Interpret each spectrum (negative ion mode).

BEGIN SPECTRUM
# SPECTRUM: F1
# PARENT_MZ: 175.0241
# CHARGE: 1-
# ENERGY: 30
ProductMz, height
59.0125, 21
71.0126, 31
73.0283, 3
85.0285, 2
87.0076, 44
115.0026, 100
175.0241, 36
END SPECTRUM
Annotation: C6H8O6, seen as [M-H]-. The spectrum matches Ascorbic acid, O=C1OC(C(O)CO)C(O)=C1O (MSI level 2). Could also be OCC(O)c1oc(O)c(O)c1O. Retention time: 2.9 min.
Assigned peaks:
  175.0241 = C6H7O6- precursor
  115.0026 = C4H3O4-
  87.0076 = C3H3O3-
  85.0285 = C4H5O2-
  73.0283 = C3H5O2-
  71.0126 = C3H3O2-
  59.0125 = C2H3O2-

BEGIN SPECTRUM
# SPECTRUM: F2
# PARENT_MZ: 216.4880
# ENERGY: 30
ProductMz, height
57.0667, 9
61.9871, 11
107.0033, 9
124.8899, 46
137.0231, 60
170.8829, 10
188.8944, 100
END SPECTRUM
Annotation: Unknown. Retention time: 2.6 min.

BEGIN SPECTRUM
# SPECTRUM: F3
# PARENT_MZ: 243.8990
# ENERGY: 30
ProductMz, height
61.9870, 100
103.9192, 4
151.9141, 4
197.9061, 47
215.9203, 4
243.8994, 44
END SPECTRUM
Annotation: Not annotated. Retention time: 2.5 min.

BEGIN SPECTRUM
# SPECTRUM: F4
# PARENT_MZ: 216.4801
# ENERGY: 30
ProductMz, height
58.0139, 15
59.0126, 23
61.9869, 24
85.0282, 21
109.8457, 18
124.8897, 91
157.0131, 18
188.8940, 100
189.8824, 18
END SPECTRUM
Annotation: No annotation. Retention time: 2.9 min.

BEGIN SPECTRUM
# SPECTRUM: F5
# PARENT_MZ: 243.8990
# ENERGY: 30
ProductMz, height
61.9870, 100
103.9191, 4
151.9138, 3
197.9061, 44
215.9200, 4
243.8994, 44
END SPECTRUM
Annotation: Not annotated. Retention time: 2.4 min.

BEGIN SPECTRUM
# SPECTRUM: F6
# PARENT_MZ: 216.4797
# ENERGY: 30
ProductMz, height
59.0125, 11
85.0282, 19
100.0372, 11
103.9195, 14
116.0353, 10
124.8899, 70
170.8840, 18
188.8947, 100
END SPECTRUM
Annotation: Unknown. Retention time: 3.0 min.

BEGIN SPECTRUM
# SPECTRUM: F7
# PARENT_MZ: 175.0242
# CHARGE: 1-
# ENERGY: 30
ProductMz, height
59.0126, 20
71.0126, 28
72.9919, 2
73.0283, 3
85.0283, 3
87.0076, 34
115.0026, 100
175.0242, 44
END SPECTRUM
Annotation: Ascorbic acid, C6H8O6, [M-H]-, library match (level 2). SMILES O=C1OC(C(O)CO)C(O)=C1O The isomer OCC(O)c1oc(O)c(O)c1O fits about as well. (Dihydrofurans). Retention time: 2.8 min.
Assigned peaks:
  175.0242 = C6H7O6- precursor
  115.0026 = C4H3O4-
  87.0076 = C3H3O3-
  85.0283 = C4H5O2-
  73.0283 = C3H5O2-
  72.9919 = C2HO3-
  71.0126 = C3H3O2-
  59.0126 = C2H3O2-

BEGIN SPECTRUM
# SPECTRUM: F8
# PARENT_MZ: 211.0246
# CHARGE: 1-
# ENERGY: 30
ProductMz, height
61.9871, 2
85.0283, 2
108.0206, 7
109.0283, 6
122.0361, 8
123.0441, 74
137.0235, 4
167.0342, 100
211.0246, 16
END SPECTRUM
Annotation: Ion C9H7O6-, likely [M-H]- of C9H8O6; structure open. Class: Benzene and substituted derivatives. Estimated probability 0.98. Retention time: 3.1 min.
Assigned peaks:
  211.0246 = C9H7O6- precursor
  167.0342 = C8H7O4-
  137.0235 = C7H5O3-
  123.0441 = C7H7O2-
  109.0283 = C6H5O2-
Chance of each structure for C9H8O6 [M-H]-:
  4-(carboxymethyl)-2,5-dihydroxybenzoic acid, O=C(O)Cc1cc(O)c(C(=O)O)cc1O (35%)
  O=C(O)C(C(=O)O)c1ccc(O)c(O)c1 (in silico) (6%)
  2-(carboxymethyl)-4,5-dihydroxybenzoic acid, O=C(O)Cc1cc(O)c(O)cc1C(=O)O (5%)
  something else (54%)

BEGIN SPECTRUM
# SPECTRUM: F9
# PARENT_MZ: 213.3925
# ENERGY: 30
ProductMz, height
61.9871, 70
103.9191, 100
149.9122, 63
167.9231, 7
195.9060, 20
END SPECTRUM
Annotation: No confident match or formula. Retention time: 2.8 min.

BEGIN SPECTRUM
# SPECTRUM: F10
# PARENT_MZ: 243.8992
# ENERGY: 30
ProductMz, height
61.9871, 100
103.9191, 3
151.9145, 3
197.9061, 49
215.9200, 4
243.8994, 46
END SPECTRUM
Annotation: Not annotated. Retention time: 3.1 min.

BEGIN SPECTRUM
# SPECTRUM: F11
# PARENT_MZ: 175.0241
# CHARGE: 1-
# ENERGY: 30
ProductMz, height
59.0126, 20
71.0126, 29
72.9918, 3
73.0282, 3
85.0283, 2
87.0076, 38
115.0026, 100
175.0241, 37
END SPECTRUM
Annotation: Ascorbic acid, C6H8O6, [M-H]-, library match (level 2). SMILES O=C1OC(C(O)CO)C(O)=C1O The spectrum does not separate it from OCC(O)c1oc(O)c(O)c1O. Belongs to Organoheterocyclic compounds > Dihydrofurans. Retention time: 3.0 min.
Assigned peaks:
  175.0241 = C6H7O6- precursor
  115.0026 = C4H3O4-
  87.0076 = C3H3O3-
  85.0283 = C4H5O2-
  73.0282 = C3H5O2-
  72.9918 = C2HO3-
  71.0126 = C3H3O2-
  59.0126 = C2H3O2-

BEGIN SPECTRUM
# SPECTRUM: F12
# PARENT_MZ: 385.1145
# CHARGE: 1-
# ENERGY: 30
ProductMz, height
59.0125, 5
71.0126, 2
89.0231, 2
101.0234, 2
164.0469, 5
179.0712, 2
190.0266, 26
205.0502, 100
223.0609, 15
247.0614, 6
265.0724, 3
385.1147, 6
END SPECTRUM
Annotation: Ion C17H21O10-, likely [M-H]- of C17H22O10; structure open. Class: Cinnamic acids and derivatives. Estimated probability 1.00. Retention time: 2.9 min.
Assigned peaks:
  385.1147 = C17H21O10- precursor
  247.0614 = C13H11O5-
  223.0609 = C11H11O5-
  205.0502 = C11H9O4-
  59.0125 = C2H3O2-
Chance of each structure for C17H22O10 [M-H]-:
  Sinapoylhexoside, COc1cc(C=CC(=O)OC2OC(CO)C(O)C(O)C2O)cc(OC)c1O (22%)
  COc1cc(C=CC(=O)OC2C(O)OC(CO)C(O)C2O)cc(OC)c1O (in silico) (12%)
  COc1cc(C=CC(=O)OC2C(O)C(O)OC(CO)C2O)cc(OC)c1O (4%)
  COc1cc(C=CC(=O)OCC2OC(O)C(O)C(O)C2O)cc(OC)c1O (3%)
  something else (59%)

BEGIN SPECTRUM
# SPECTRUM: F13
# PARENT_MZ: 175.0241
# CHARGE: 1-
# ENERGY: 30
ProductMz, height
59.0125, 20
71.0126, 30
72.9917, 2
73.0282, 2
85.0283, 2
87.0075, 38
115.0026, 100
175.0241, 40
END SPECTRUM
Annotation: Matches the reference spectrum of Ascorbic acid. Formula C6H8O6, ion [M-H]-, structure C1(O)=C(O)C(=O)OC1C(O)CO. Ambiguous: OCC(O)c1oc(O)c(O)c1O fits too. Retention time: 3.2 min.
Assigned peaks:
  175.0241 = C6H7O6- precursor
  115.0026 = C4H3O4-
  87.0075 = C3H3O3-
  85.0283 = C4H5O2-
  73.0282 = C3H5O2-
  72.9917 = C2HO3-
  71.0126 = C3H3O2-
  59.0125 = C2H3O2-

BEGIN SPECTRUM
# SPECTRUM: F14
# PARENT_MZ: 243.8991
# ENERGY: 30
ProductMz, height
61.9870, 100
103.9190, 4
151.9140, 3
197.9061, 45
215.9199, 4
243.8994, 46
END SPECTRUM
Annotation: No confident match or formula. Retention time: 2.4 min.

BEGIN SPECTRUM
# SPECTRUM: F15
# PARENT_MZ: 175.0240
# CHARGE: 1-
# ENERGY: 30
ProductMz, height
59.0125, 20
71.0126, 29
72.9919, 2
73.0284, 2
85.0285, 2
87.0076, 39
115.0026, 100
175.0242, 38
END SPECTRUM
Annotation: Level 2: Ascorbic acid | C6H8O6 | [M-H]- | O=C1OC(C(O)CO)C(O)=C1O Alternative with the same formula: OCC(O)c1oc(O)c(O)c1O. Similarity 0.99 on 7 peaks. Retention time: 2.9 min.
Assigned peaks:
  175.0242 = C6H7O6- precursor
  115.0026 = C4H3O4-
  87.0076 = C3H3O3-
  85.0285 = C4H5O2-
  73.0284 = C3H5O2-
  72.9919 = C2HO3-
  71.0126 = C3H3O2-
  59.0125 = C2H3O2-

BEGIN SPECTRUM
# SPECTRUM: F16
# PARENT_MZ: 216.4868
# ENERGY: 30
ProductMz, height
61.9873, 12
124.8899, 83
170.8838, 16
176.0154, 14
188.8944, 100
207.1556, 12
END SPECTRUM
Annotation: No annotation. Retention time: 2.5 min.

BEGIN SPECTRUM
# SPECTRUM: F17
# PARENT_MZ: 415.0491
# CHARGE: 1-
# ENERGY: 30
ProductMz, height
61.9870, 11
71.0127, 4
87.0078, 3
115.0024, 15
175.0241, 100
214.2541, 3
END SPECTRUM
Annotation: Not annotated. Retention time: 2.9 min.

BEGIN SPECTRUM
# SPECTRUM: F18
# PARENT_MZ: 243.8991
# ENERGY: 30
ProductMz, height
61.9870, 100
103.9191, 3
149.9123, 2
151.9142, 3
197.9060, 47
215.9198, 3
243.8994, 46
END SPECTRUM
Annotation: Unassigned. Retention time: 2.7 min.

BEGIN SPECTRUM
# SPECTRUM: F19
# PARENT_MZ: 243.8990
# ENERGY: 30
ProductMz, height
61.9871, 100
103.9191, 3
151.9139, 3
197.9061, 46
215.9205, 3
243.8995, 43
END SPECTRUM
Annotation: No confident match or formula. Retention time: 2.8 min.

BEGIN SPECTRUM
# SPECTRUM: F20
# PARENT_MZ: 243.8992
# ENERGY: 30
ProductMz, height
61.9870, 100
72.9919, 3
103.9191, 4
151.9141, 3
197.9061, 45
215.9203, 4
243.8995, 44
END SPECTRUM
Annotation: No annotation. Retention time: 2.8 min.

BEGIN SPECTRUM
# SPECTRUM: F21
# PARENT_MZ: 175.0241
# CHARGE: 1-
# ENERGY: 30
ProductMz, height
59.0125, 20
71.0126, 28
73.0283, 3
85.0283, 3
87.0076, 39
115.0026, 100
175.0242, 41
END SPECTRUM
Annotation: [M-H]- of Ascorbic acid (C6H8O6); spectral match. O=C1OC(C(O)CO)C(O)=C1O Could also be OCC(O)c1oc(O)c(O)c1O. Retention time: 3.2 min.
Assigned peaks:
  175.0242 = C6H7O6- precursor
  115.0026 = C4H3O4-
  87.0076 = C3H3O3-
  85.0283 = C4H5O2-
  73.0283 = C3H5O2-
  71.0126 = C3H3O2-
  59.0125 = C2H3O2-

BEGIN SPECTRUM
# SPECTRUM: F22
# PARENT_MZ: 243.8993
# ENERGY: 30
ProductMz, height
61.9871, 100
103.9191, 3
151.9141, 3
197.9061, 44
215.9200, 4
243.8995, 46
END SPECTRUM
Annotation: Not annotated. Retention time: 3.1 min.

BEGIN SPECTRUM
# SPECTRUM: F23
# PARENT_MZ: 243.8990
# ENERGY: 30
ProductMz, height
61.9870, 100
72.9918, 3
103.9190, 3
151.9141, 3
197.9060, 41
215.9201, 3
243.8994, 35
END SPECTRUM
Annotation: No confident match or formula. Retention time: 2.6 min.

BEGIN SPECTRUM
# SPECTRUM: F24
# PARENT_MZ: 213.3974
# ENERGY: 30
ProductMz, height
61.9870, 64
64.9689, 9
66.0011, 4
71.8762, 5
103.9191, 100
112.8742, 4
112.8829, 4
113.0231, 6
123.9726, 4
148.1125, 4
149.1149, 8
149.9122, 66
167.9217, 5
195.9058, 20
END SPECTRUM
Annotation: No confident match or formula. Retention time: 2.3 min.

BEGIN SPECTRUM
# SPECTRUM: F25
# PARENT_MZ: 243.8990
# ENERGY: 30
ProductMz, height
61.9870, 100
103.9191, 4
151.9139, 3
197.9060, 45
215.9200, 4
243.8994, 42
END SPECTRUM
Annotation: Unknown. Retention time: 2.3 min.

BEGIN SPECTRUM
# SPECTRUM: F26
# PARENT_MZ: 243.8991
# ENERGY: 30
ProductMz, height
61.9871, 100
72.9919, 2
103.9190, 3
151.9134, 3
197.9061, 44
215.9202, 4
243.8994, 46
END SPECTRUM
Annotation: No confident match or formula. Retention time: 2.7 min.

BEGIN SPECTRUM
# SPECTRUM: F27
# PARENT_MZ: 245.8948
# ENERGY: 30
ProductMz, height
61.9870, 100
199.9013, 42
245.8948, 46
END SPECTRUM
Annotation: No annotation. Retention time: 2.6 min.

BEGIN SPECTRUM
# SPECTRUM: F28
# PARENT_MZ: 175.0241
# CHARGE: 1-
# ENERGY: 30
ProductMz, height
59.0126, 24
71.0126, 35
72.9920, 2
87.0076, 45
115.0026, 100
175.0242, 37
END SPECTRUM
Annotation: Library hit: Ascorbic acid; C6H8O6; [M-H]-; O=C1OC(C(O)CO)C(O)=C1O. The isomer OCC(O)c1oc(O)c(O)c1O fits about as well. Retention time: 3.1 min.
Assigned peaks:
  175.0242 = C6H7O6- precursor
  115.0026 = C4H3O4-
  87.0076 = C3H3O3-
  72.9920 = C2HO3-
  71.0126 = C3H3O2-
  59.0126 = C2H3O2-

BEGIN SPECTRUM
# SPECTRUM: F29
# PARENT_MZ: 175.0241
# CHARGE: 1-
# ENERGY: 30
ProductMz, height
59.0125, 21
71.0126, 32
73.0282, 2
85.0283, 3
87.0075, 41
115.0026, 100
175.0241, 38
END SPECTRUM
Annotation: Ascorbic acid, C6H8O6, [M-H]-, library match (level 2). SMILES C(O)C(O)C1OC(=O)C(O)=C1O Alternative with the same formula: OCC(O)c1oc(O)c(O)c1O. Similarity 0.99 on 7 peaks. Retention time: 3.1 min.
Assigned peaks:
  175.0241 = C6H7O6- precursor
  115.0026 = C4H3O4-
  87.0075 = C3H3O3-
  85.0283 = C4H5O2-
  73.0282 = C3H5O2-
  71.0126 = C3H3O2-
  59.0125 = C2H3O2-

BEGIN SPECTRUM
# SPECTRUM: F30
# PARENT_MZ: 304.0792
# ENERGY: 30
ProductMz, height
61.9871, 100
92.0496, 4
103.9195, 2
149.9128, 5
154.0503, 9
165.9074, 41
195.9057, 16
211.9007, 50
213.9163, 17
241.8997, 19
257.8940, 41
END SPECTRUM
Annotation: Unknown. Retention time: 2.5 min.

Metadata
Sample origin: Arabidopsis thaliana
Mass spectrometer: Thermo Q Exactive HF hybrid Orbitrap
Sample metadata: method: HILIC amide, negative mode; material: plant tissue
Dataset: Arabidopsis Nit1 knockout metabolomics
